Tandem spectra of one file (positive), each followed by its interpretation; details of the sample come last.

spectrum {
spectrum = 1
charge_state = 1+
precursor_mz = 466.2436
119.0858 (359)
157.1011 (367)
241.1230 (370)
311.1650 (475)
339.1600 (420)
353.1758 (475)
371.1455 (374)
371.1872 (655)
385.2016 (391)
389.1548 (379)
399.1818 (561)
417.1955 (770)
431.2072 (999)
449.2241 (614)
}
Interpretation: Likely formula C24H32O8 ([M+NH4]+, ion C24H36NO8+). Retention time: 512 s.
Peaks: 119.0858 C9H11+; 157.1011 C12H13+; 241.1230 C16H17O2+; 339.1600 C21H23O4+ (loss of C3H13NO4); 353.1758 C22H25O4+ (loss of C2H11NO4); 371.1872 C22H27O5+ (loss of C2H9NO3); 385.2016 C23H29O5+ (loss of CH7NO3); 399.1818 C23H27O6+ (loss of CH9NO2); 431.2072 C24H31O7+ (loss of H2O + NH3)

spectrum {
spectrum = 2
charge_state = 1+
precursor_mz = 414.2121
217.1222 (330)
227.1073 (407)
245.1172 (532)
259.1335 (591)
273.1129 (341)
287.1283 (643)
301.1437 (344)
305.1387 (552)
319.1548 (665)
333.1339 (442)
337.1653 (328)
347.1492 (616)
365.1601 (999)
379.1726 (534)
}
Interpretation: Likely formula C20H28O8 ([M+NH4]+, ion C20H32NO8+). Retention time: 513 s.
Peaks: 217.1222 C14H17O2+ (loss of C6H15NO6); 227.1073 C15H15O2+ (loss of C5H17NO6); 287.1283 C17H19O4+ (loss of C3H13NO4); 301.1437 C18H21O4+ (loss of C2H11NO4); 305.1387 C17H21O5+ (loss of C3H11NO3); 319.1548 C18H23O5+ (loss of C2H9NO3); 333.1339 C18H21O6+ (loss of C2H11NO2); 337.1653 C18H25O6+ (loss of C2H7NO2); 347.1492 C19H23O6+ (loss of CH9NO2); 365.1601 C19H25O7+ (loss of CH7NO)

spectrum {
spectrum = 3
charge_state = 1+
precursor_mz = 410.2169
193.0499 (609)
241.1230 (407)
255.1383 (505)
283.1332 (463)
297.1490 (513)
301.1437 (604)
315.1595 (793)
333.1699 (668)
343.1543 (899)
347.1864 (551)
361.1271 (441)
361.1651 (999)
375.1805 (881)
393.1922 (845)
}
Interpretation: Likely formula C21H28O7 ([M+NH4]+, ion C21H32NO7+). Retention time: 514 s.
Peaks: 193.0499 C10H9O4+; 283.1332 C18H19O3+ (loss of C3H13NO4); 297.1490 C19H21O3+ (loss of C2H11NO4); 301.1437 C18H21O4+ (loss of C3H11NO3); 315.1595 C19H23O4+ (loss of C2H9NO3); 333.1699 C19H25O5+ (loss of C2H7NO2); 343.1543 C20H23O5+ (loss of CH9NO2); 347.1864 C20H27O5+ (loss of CH5NO2); 361.1651 C20H25O6+ (loss of CH7NO); 375.1805 C21H27O6+ (loss of H2O + NH3); 393.1922 C21H29O7+ (loss of NH3)

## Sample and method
Source given for the study: environmental samples
Acquired on: Q Exactive
Preparation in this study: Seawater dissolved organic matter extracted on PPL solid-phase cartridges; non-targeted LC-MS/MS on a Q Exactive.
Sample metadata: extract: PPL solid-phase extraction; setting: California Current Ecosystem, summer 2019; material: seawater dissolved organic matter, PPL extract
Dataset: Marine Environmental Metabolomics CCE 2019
